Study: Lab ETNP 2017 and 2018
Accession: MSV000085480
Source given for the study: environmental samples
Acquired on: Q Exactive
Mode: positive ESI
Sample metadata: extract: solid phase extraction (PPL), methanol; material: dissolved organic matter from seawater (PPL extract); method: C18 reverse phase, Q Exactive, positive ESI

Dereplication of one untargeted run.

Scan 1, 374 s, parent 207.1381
peaks = [(207.138,1.000,"precursor"),(123.081,0.979),(189.127,0.456,"C13H17O+"),(119.086,0.447,"C9H11+"),(147.117,0.388,"C11H15+"),(161.133,0.353,"C12H17+"),(161.096,0.351,"C11H13O+"),(149.096,0.339,"C10H13O+"),(133.101,0.320),(107.086,0.283,"C8H11+"),(105.070,0.274,"C8H9+"),(147.081,0.272,"C10H11O+"),(189.091,0.233),(121.101,0.211),(165.128,0.209,"C11H17O+"),(95.086,0.174,"C7H11+"),(171.117,0.160,"C13H15+"),(93.070,0.159,"C7H9+"),(145.101,0.152),(109.065,0.151,"C7H9O+"),(163.112,0.137,"C11H15O+"),(83.049,0.131,"C5H7O+"),(91.054,0.120,"C7H7+"),(151.076,0.118,"C9H11O2+"),(119.049,0.117,"C8H7O+"),(121.065,0.116,"C8H9O+"),(135.117,0.112,"C10H15+"),(81.070,0.100,"C6H9+")]
What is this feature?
Composition C13H19O2+; not identified further.
Ranked candidates for C13H18O2 [M+H]+: 0.08 4-Oxo-b-ionone, CC(=O)C=CC1=C(C)C(=O)CCC1(C)C; 0.05 3,5,5-trimethyl-4-[(E)-3-oxobut-1-enyl]cyclohex-2-en-1-one, CC(=O)C=CC1C(C)=CC(=O)CC1(C)C; 0.05 CC1=CCC2(O1)C(C)=CC(=O)CC2(C)C; 0.82 none of these

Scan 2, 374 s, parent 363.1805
peaks = [(363.181,1.000,"precursor"),(345.170,0.739,"C20H25O5+"),(299.165,0.532,"C19H23O3+"),(327.160,0.450,"C20H23O4+"),(317.176,0.380,"C19H25O4+"),(281.154,0.315,"C19H21O2+"),(345.133,0.313),(157.101,0.312,"C12H13+"),(317.138,0.301,"C18H21O5+"),(271.170,0.299,"C18H23O2+"),(285.149,0.273,"C18H21O3+"),(299.204,0.266),(257.154,0.264,"C17H21O2+"),(229.123,0.258,"C15H17O2+"),(171.117,0.251,"C13H15+"),(299.129,0.237,"C18H19O4+"),(173.096,0.233,"C12H13O+"),(119.086,0.232,"C9H11+"),(183.117,0.229,"C14H15+"),(107.085,0.228,"C8H11+"),(87.044,0.226,"C4H7O2+"),(93.070,0.224,"C7H9+"),(271.134,0.224,"C17H19O3+"),(185.133,0.222,"C14H17+"),(145.101,0.219),(81.070,0.217,"C6H9+"),(121.101,0.216),(109.065,0.212,"C7H9O+")]
What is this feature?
Composition C20H27O6+; not identified further.

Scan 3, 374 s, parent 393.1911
peaks = [(393.191,1.000,"precursor"),(375.181,0.761,"C21H27O6+"),(329.176,0.584,"C20H25O4+"),(311.164,0.508,"C20H23O3+"),(157.101,0.467,"C12H13+"),(375.143,0.458),(329.138,0.449,"C19H21O5+"),(357.171,0.433,"C21H25O5+"),(119.086,0.389,"C9H11+"),(283.133,0.388,"C18H19O3+"),(161.096,0.365,"C11H13O+"),(107.086,0.365,"C8H11+"),(145.101,0.363),(301.144,0.361,"C18H21O4+"),(109.065,0.359,"C7H9O+"),(315.160,0.358,"C19H23O4+"),(241.123,0.358,"C16H17O2+"),(269.154,0.356,"C18H21O2+"),(255.139,0.338,"C17H19O2+"),(131.086,0.337,"C10H11+"),(357.132,0.322),(283.169,0.319,"C19H23O2+"),(173.096,0.308,"C12H13O+"),(347.187,0.307),(105.070,0.298,"C8H9+"),(201.091,0.292,"C13H13O2+"),(171.117,0.291,"C13H15+"),(183.117,0.283,"C14H15+")]
Annotation?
C21H29O7+; most likely C21H28O7 as [M+H]+. No structure assigned. Class: Prenol lipids.

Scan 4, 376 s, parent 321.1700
peaks = [(321.170,1.000,"precursor"),(303.159,0.983,"C18H23O4+"),(257.154,0.589,"C17H21O2+"),(285.149,0.523,"C18H21O3+"),(107.086,0.481,"C8H11+"),(229.122,0.434,"C15H17O2+"),(275.164,0.422,"C17H23O3+"),(145.101,0.394),(157.101,0.389,"C12H13+"),(187.112,0.375,"C13H15O+"),(243.138,0.369,"C16H19O2+"),(119.086,0.365,"C9H11+"),(159.117,0.362,"C12H15+"),(133.101,0.359),(171.117,0.352,"C13H15+"),(261.149,0.338,"C16H21O3+"),(215.143,0.329,"C15H19O+"),(197.132,0.326,"C15H17+"),(173.133,0.318,"C13H17+"),(105.070,0.314,"C8H9+"),(123.081,0.313),(173.096,0.311,"C12H13O+"),(93.070,0.307,"C7H9+"),(215.107,0.306,"C14H15O2+"),(303.124,0.305),(257.118,0.280,"C16H17O3+"),(121.101,0.278),(275.129,0.277,"C16H19O4+")]
Identity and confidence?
Composition C18H25O5+; not identified further.

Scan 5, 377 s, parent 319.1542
peaks = [(319.154,1.000,"precursor"),(301.144,0.571,"C18H21O4+"),(301.181,0.519),(273.149,0.450,"C17H21O3+"),(255.138,0.367,"C17H19O2+"),(171.117,0.337,"C13H15+"),(283.170,0.293),(157.101,0.281,"C12H13+"),(213.128,0.269,"C15H17O+"),(145.101,0.267),(159.117,0.267,"C12H15+"),(185.132,0.264,"C14H17+"),(259.132,0.260,"C16H19O3+"),(241.122,0.245,"C16H17O2+"),(119.086,0.242,"C9H11+"),(227.143,0.241,"C16H19O+"),(133.101,0.235),(107.086,0.230,"C8H11+"),(173.096,0.229,"C12H13O+"),(93.070,0.226,"C7H9+"),(217.122,0.226,"C14H17O2+"),(105.070,0.224,"C8H9+"),(283.134,0.224,"C18H19O3+"),(199.148,0.218,"C15H19+"),(143.086,0.216,"C11H11+"),(273.185,0.212),(97.065,0.205,"C6H9O+"),(245.154,0.204,"C16H21O2+")]
Which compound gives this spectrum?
Composition C18H23O5+; not identified further.

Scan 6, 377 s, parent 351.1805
peaks = [(351.180,1.000,"precursor"),(333.170,0.994,"C19H25O5+"),(287.164,0.850,"C18H23O3+"),(315.159,0.722,"C19H23O4+"),(157.101,0.498,"C12H13+"),(305.139,0.486,"C17H21O5+"),(269.154,0.476,"C18H21O2+"),(333.133,0.474),(119.086,0.462,"C9H11+"),(305.175,0.446,"C18H25O4+"),(133.101,0.435),(259.134,0.434,"C16H19O3+"),(107.086,0.420,"C8H11+"),(145.101,0.418),(95.086,0.412,"C7H11+"),(159.117,0.412,"C12H15+"),(259.169,0.405,"C17H23O2+"),(273.149,0.402,"C17H21O3+"),(287.128,0.401,"C17H19O4+"),(245.154,0.398,"C16H21O2+"),(241.123,0.390,"C16H17O2+"),(199.112,0.389,"C14H15O+"),(109.065,0.378,"C7H9O+"),(185.133,0.378,"C14H17+"),(217.122,0.375,"C14H17O2+"),(231.138,0.371,"C15H19O2+"),(171.117,0.367,"C13H15+"),(241.159,0.363,"C17H21O+")]
Which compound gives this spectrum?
Composition C19H27O6+; not identified further.

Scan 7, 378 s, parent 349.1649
peaks = [(349.165,1.000,"precursor"),(331.155,0.700,"C19H23O5+"),(285.149,0.516,"C18H21O3+"),(303.160,0.514,"C18H23O4+"),(331.192,0.425),(243.138,0.388,"C16H19O2+"),(257.154,0.387,"C17H21O2+"),(313.144,0.375,"C19H21O4+"),(119.086,0.332,"C9H11+"),(313.180,0.315),(271.133,0.311,"C17H19O3+"),(171.117,0.310,"C13H15+"),(157.101,0.310,"C12H13+"),(229.123,0.305,"C15H17O2+"),(107.086,0.300,"C8H11+"),(145.101,0.290),(159.117,0.284,"C12H15+"),(133.101,0.282),(225.128,0.278,"C16H17O+"),(161.096,0.265,"C11H13O+"),(173.096,0.263,"C12H13O+"),(239.144,0.260,"C17H19O+"),(267.138,0.258,"C18H19O2+"),(183.117,0.257,"C14H15+"),(211.113,0.255,"C15H15O+"),(285.185,0.240),(197.133,0.238,"C15H17+"),(187.112,0.238,"C13H15O+")]
Identity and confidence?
Composition C19H25O6+; not identified further.

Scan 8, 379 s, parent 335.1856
peaks = [(317.175,1.000,"C19H25O4+"),(335.187,0.929,"precursor"),(317.139,0.868),(289.144,0.717,"C17H21O4+"),(271.170,0.691,"C18H23O2+"),(243.138,0.683,"C16H19O2+"),(299.165,0.683,"C19H23O3+"),(271.133,0.656,"C17H19O3+"),(187.112,0.504,"C13H15O+"),(119.086,0.477,"C9H11+"),(229.123,0.474,"C15H17O2+"),(171.117,0.470,"C13H15+"),(159.117,0.467,"C12H15+"),(145.101,0.458),(157.101,0.438,"C12H13+"),(197.133,0.435,"C15H17+"),(133.101,0.404),(257.154,0.403,"C17H21O2+"),(299.129,0.401),(107.086,0.386,"C8H11+"),(183.117,0.384,"C14H15+"),(211.112,0.379),(93.070,0.376,"C7H9+"),(105.070,0.375,"C8H9+"),(225.128,0.372,"C16H17O+"),(173.097,0.361,"C12H13O+"),(201.128,0.361,"C14H17O+"),(143.086,0.355,"C11H11+")]
Identity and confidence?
Composition C19H27O5+; not identified further.

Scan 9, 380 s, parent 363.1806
peaks = [(363.181,1.000,"precursor"),(345.171,0.730,"C20H25O5+"),(299.165,0.568,"C19H23O3+"),(317.175,0.440,"C19H25O4+"),(327.159,0.438,"C20H23O4+"),(271.169,0.341,"C18H23O2+"),(257.154,0.298,"C17H21O2+"),(317.139,0.293,"C18H21O5+"),(159.117,0.276,"C12H15+"),(285.149,0.271,"C18H21O3+"),(157.101,0.271,"C12H13+"),(171.117,0.261,"C13H15+"),(299.129,0.261,"C18H19O4+"),(119.086,0.260,"C9H11+"),(281.155,0.251,"C19H21O2+"),(211.112,0.241,"C15H15O+"),(215.107,0.236,"C14H15O2+"),(105.070,0.234,"C8H9+"),(187.111,0.227,"C13H15O+"),(93.070,0.226,"C7H9+"),(123.081,0.225),(183.117,0.224,"C14H15+"),(145.101,0.222),(345.133,0.221),(271.133,0.220,"C17H19O3+"),(131.086,0.219,"C10H11+"),(135.080,0.218),(107.086,0.215,"C8H11+")]
What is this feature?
C20H27O6+; most likely C20H26O6 as [M+H]+. No structure assigned.

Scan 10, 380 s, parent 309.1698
peaks = [(121.065,1.000,"C8H9O+"),(309.169,0.230,"precursor"),(291.160,0.169,"C17H23O4+"),(217.123,0.144,"C14H17O2+"),(203.107,0.128,"C13H15O2+"),(119.086,0.122,"C9H11+"),(245.154,0.117,"C16H21O2+"),(245.117,0.116,"C15H17O3+"),(159.117,0.114,"C12H15+"),(157.101,0.113,"C12H13+"),(231.102,0.113,"C14H15O3+"),(109.065,0.109,"C7H9O+"),(291.124,0.109),(161.096,0.109,"C11H13O+"),(273.149,0.109,"C17H21O3+"),(133.101,0.108),(263.128,0.106,"C15H19O4+"),(95.049,0.106,"C6H7O+"),(93.070,0.105,"C7H9+"),(249.112,0.104,"C14H17O4+"),(231.138,0.104,"C15H19O2+"),(175.112,0.104,"C12H15O+"),(107.086,0.104,"C8H11+"),(145.101,0.102),(121.101,0.101),(171.117,0.097,"C13H15+"),(147.080,0.095,"C10H11O+"),(105.070,0.093,"C8H9+")]
Which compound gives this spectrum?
Composition C17H25O5+; not identified further.

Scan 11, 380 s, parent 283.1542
peaks = [(251.128,1.000,"C14H19O4+"),(223.132,0.959,"C13H19O3+"),(265.143,0.673,"C15H21O4+"),(205.123,0.671,"C13H17O2+"),(219.138,0.588,"C14H19O2+"),(233.117,0.501,"C14H17O3+"),(247.133,0.483,"C15H19O3+"),(107.086,0.465,"C8H11+"),(119.086,0.420,"C9H11+"),(187.112,0.409,"C13H15O+"),(109.065,0.370,"C7H9O+"),(93.070,0.368,"C7H9+"),(191.107,0.366,"C12H15O2+"),(177.091,0.365,"C11H13O2+"),(95.086,0.345,"C7H11+"),(123.080,0.341),(159.117,0.337,"C12H15+"),(145.101,0.329),(139.076,0.326,"C8H11O2+"),(133.101,0.325),(173.133,0.320,"C13H17+"),(121.101,0.314),(283.154,0.311,"precursor"),(179.107,0.307,"C11H15O2+"),(237.147,0.305),(135.081,0.294),(105.070,0.290,"C8H9+"),(163.112,0.290,"C11H15O+")]
Identity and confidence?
Composition C15H23O5+; not identified further.

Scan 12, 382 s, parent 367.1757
peaks = [(117.091,1.000,"C6H13O2+"),(367.174,0.423,"precursor"),(303.159,0.390,"C18H23O4+"),(349.165,0.386,"C19H25O6+"),(285.149,0.381,"C18H21O3+"),(331.154,0.351,"C19H23O5+"),(243.138,0.268,"C16H19O2+"),(321.170,0.268,"C18H25O5+"),(257.154,0.267,"C17H21O2+"),(229.123,0.267,"C15H17O2+"),(305.173,0.253),(133.101,0.249),(159.117,0.243,"C12H15+"),(95.049,0.236,"C6H7O+"),(331.191,0.234),(107.086,0.231,"C8H11+"),(145.101,0.231),(119.086,0.229,"C9H11+"),(171.117,0.223,"C13H15+"),(289.144,0.220,"C17H21O4+"),(121.101,0.218),(175.133,0.208,"C9H19O3+"),(161.096,0.207,"C11H13O+"),(95.086,0.206,"C7H11+"),(175.112,0.205,"C12H15O+"),(187.112,0.202,"C13H15O+"),(147.081,0.202,"C10H11O+"),(271.133,0.202,"C17H19O3+")]
What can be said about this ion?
Composition C19H27O7+; not identified further.

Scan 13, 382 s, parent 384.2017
peaks = [(117.091,1.000,"C6H13O2+"),(175.133,0.380,"C9H19O3+"),(215.167,0.319,"C15H21N+•"),(349.164,0.262,"C19H25O6+"),(367.269,0.237),(331.154,0.170,"C19H23O5+"),(303.159,0.167,"C18H23O4+"),(367.174,0.148,"C19H27O7+"),(200.143,0.139,"C14H18N+"),(321.169,0.122,"C18H25O5+"),(233.175,0.112,"C12H25O4+"),(115.075,0.109,"C6H11O2+"),(285.148,0.099,"C18H21O3+"),(214.159,0.081,"C15H20N+"),(257.154,0.077,"C17H21O2+"),(331.191,0.074),(349.127,0.071),(243.139,0.064,"C16H19O2+"),(289.143,0.061,"C17H21O4+"),(313.143,0.061,"C19H21O4+"),(99.080,0.060,"C6H11O+"),(229.122,0.056),(349.202,0.056),(335.148,0.055,"C18H23O6+"),(145.101,0.054),(307.154,0.053,"C17H23O5+"),(321.133,0.052,"C17H21O6+"),(271.133,0.049,"C17H19O3+")]
What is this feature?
Tentative composition C19H30NO7+. Another ion of the same compound would help confirm this.

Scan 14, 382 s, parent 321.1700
peaks = [(321.170,1.000,"precursor"),(303.159,0.677,"C18H23O4+"),(257.154,0.510,"C17H21O2+"),(275.165,0.455,"C17H23O3+"),(285.149,0.433,"C18H21O3+"),(133.101,0.323),(159.117,0.312,"C12H15+"),(243.138,0.311,"C16H19O2+"),(107.086,0.304,"C8H11+"),(145.101,0.301),(119.086,0.300,"C9H11+"),(137.096,0.298,"C9H13O+"),(173.096,0.296,"C12H13O+"),(157.101,0.296,"C12H13+"),(215.143,0.283,"C15H19O+"),(303.124,0.283),(175.112,0.281,"C12H15O+"),(229.123,0.261,"C15H17O2+"),(121.101,0.258),(187.112,0.254,"C13H15O+"),(215.107,0.254,"C14H15O2+"),(105.070,0.251,"C8H9+"),(93.070,0.250,"C7H9+"),(109.065,0.247,"C7H9O+"),(257.118,0.246,"C16H17O3+"),(185.133,0.239,"C14H17+"),(201.127,0.237,"C14H17O+"),(171.117,0.235,"C13H15+")]
Best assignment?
Composition C18H25O5+; not identified further.

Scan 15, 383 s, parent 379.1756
peaks = [(379.174,1.000,"precursor"),(361.165,0.656,"C20H25O6+"),(315.160,0.478,"C19H23O4+"),(297.149,0.383,"C19H21O3+"),(269.154,0.354,"C18H21O2+"),(343.155,0.340,"C20H23O5+"),(333.170,0.315,"C19H25O5+"),(255.138,0.290,"C17H19O2+"),(287.164,0.282,"C18H23O3+"),(273.149,0.279,"C17H21O3+"),(171.117,0.268,"C13H15+"),(107.086,0.264,"C8H11+"),(301.144,0.263,"C18H21O4+"),(173.096,0.245,"C12H13O+"),(133.101,0.243),(109.065,0.240,"C7H9O+"),(119.086,0.234,"C9H11+"),(227.107,0.233,"C15H15O2+"),(241.123,0.229,"C16H17O2+"),(157.102,0.226,"C12H13+"),(199.112,0.225,"C14H15O+"),(159.117,0.223,"C12H15+"),(93.070,0.222,"C7H9+"),(187.112,0.217,"C13H15O+"),(161.096,0.216,"C11H13O+"),(361.203,0.212),(343.191,0.207),(215.108,0.204,"C14H15O2+")]
Which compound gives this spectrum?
Composition C20H27O7+; not identified further.

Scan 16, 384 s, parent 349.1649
peaks = [(349.165,1.000,"precursor"),(331.154,0.637,"C19H23O5+"),(303.160,0.572,"C18H23O4+"),(285.149,0.496,"C18H21O3+"),(331.191,0.430),(313.144,0.373,"C19H21O4+"),(243.138,0.359,"C16H19O2+"),(145.101,0.344),(157.101,0.318,"C12H13+"),(257.154,0.315,"C17H21O2+"),(285.185,0.307),(119.086,0.303,"C9H11+"),(313.180,0.295),(133.101,0.288),(239.143,0.274,"C17H19O+"),(171.117,0.272,"C13H15+"),(107.086,0.265,"C8H11+"),(81.070,0.258,"C6H9+"),(187.112,0.256,"C13H15O+"),(271.134,0.245,"C17H19O3+"),(267.138,0.243,"C18H19O2+"),(183.117,0.242,"C14H15+"),(105.070,0.237,"C8H9+"),(161.096,0.235,"C11H13O+"),(173.096,0.235,"C12H13O+"),(201.127,0.234,"C14H17O+"),(109.065,0.234,"C7H9O+"),(135.080,0.233)]
Best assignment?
Composition C19H25O6+; not identified further.

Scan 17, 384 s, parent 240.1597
peaks = [(223.133,1.000,"C13H19O3+"),(205.123,0.453,"C13H17O2+"),(139.075,0.298,"C8H11O2+"),(240.159,0.261,"precursor"),(149.060,0.244),(111.081,0.214,"C7H11O+"),(177.128,0.201,"C12H17O+"),(123.081,0.153),(83.049,0.147,"C5H7O+"),(93.070,0.134,"C7H9+"),(167.070,0.119,"C9H11O3+"),(121.065,0.115,"C8H9O+"),(95.086,0.107,"C7H11+"),(113.060,0.104,"C6H9O2+"),(125.096,0.051,"C8H13O+"),(97.065,0.050,"C6H9O+"),(159.117,0.046,"C12H15+"),(163.112,0.044,"C11H15O+")]
Annotation?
Composition C13H22NO3+; not identified further.

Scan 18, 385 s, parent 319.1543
peaks = [(319.154,1.000,"precursor"),(301.144,0.544,"C18H21O4+"),(273.149,0.452,"C17H21O3+"),(301.180,0.452),(255.139,0.335,"C17H19O2+"),(157.101,0.304,"C12H13+"),(171.117,0.303,"C13H15+"),(213.127,0.295,"C15H17O+"),(119.086,0.269,"C9H11+"),(283.170,0.249),(185.132,0.247,"C14H17+"),(227.143,0.243,"C16H19O+"),(133.101,0.237),(259.133,0.236,"C16H19O3+"),(107.086,0.236,"C8H11+"),(273.185,0.235),(283.133,0.235,"C18H19O3+"),(145.101,0.230),(185.097,0.230,"C13H13O+"),(255.174,0.219),(135.080,0.213),(231.138,0.211,"C15H19O2+"),(143.086,0.210,"C11H11+"),(109.065,0.204,"C7H9O+"),(93.070,0.204,"C7H9+"),(241.123,0.204,"C16H17O2+"),(199.112,0.201,"C14H15O+"),(159.117,0.200,"C12H15+")]
Best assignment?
Composition C18H23O5+; not identified further.

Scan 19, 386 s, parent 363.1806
peaks = [(363.181,1.000,"precursor"),(345.170,0.690,"C20H25O5+"),(299.165,0.510,"C19H23O3+"),(327.160,0.422,"C20H23O4+"),(317.175,0.393,"C19H25O4+"),(157.101,0.342,"C12H13+"),(345.133,0.317),(257.154,0.316,"C17H21O2+"),(285.149,0.315,"C18H21O3+"),(171.117,0.312,"C13H15+"),(229.123,0.293,"C15H17O2+"),(271.169,0.291,"C18H23O2+"),(281.154,0.278,"C19H21O2+"),(107.086,0.277,"C8H11+"),(239.144,0.275,"C17H19O+"),(161.097,0.250,"C11H13O+"),(303.160,0.248,"C18H23O4+"),(145.101,0.245),(95.086,0.243,"C7H11+"),(133.101,0.236),(187.112,0.236,"C13H15O+"),(119.085,0.234,"C9H11+"),(225.128,0.233,"C16H17O+"),(159.117,0.232,"C12H15+"),(271.133,0.228,"C17H19O3+"),(105.070,0.220,"C8H9+"),(299.128,0.218,"C18H19O4+"),(185.133,0.214,"C14H17+")]
Best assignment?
C20H27O6+; most likely C20H26O6 as [M+H]+. No structure assigned.

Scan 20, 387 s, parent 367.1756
peaks = [(349.165,1.000,"C19H25O6+"),(303.159,0.900,"C18H23O4+"),(331.154,0.741,"C19H23O5+"),(367.174,0.726,"precursor"),(285.149,0.725,"C18H21O3+"),(243.138,0.652,"C16H19O2+"),(257.154,0.650,"C17H21O2+"),(271.133,0.615,"C17H19O3+"),(107.086,0.597,"C8H11+"),(109.065,0.595,"C7H9O+"),(133.101,0.584),(95.086,0.580,"C7H11+"),(119.086,0.532,"C9H11+"),(161.096,0.521,"C11H13O+"),(135.081,0.519),(93.070,0.518,"C7H9+"),(321.170,0.512,"C18H25O5+"),(159.117,0.506,"C12H15+"),(83.049,0.505,"C5H7O+"),(201.127,0.503,"C14H17O+"),(123.081,0.502),(187.112,0.500,"C13H15O+"),(171.117,0.499,"C13H15+"),(157.101,0.499,"C12H13+"),(229.123,0.480,"C15H17O2+"),(145.101,0.478),(289.144,0.477,"C17H21O4+"),(173.096,0.471,"C12H13O+")]
Which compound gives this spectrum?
Composition C19H27O7+; not identified further.

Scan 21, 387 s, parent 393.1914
peaks = [(393.192,1.000,"precursor"),(375.181,0.784,"C21H27O6+"),(329.175,0.588,"C20H25O4+"),(357.170,0.523,"C21H25O5+"),(119.086,0.482,"C9H11+"),(133.101,0.435),(375.142,0.425),(311.165,0.423,"C20H23O3+"),(283.170,0.416,"C19H23O2+"),(93.070,0.409,"C7H9+"),(135.080,0.397),(157.102,0.396,"C12H13+"),(269.153,0.372),(329.139,0.367,"C19H21O5+"),(347.185,0.359,"C20H27O5+"),(95.049,0.354,"C6H7O+"),(105.070,0.351,"C8H9+"),(255.139,0.346),(109.065,0.344,"C7H9O+"),(107.086,0.342,"C8H11+"),(145.102,0.342),(121.101,0.341),(123.081,0.339),(95.086,0.333,"C7H11+"),(131.086,0.328,"C10H11+"),(315.159,0.326,"C19H23O4+"),(159.081,0.323,"C11H11O+"),(161.096,0.320,"C11H13O+")]
Identity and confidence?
C21H29O7+; most likely C21H28O7 as [M+H]+. No structure assigned.

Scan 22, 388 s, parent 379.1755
peaks = [(379.173,1.000,"precursor"),(361.165,0.712,"C20H25O6+"),(315.160,0.477,"C19H23O4+"),(343.154,0.407,"C20H23O5+"),(297.149,0.369,"C19H21O3+"),(269.154,0.366,"C18H21O2+"),(171.117,0.303,"C13H15+"),(333.170,0.301,"C19H25O5+"),(187.112,0.274,"C13H15O+"),(255.138,0.272,"C17H19O2+"),(145.101,0.260),(157.101,0.252,"C12H13+"),(287.165,0.251,"C18H23O3+"),(301.144,0.248,"C18H21O4+"),(273.149,0.245,"C17H21O3+"),(119.086,0.241,"C9H11+"),(107.086,0.235,"C8H11+"),(159.117,0.235,"C12H15+"),(109.065,0.233,"C7H9O+"),(105.070,0.222,"C8H9+"),(95.086,0.215,"C7H11+"),(185.132,0.211,"C14H17+"),(199.112,0.208,"C14H15O+"),(135.081,0.204),(183.117,0.201,"C14H15+"),(241.123,0.200,"C16H17O2+"),(223.149,0.198,"C17H19+"),(93.070,0.198,"C7H9+")]
Which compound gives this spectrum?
Composition C20H27O7+; not identified further.
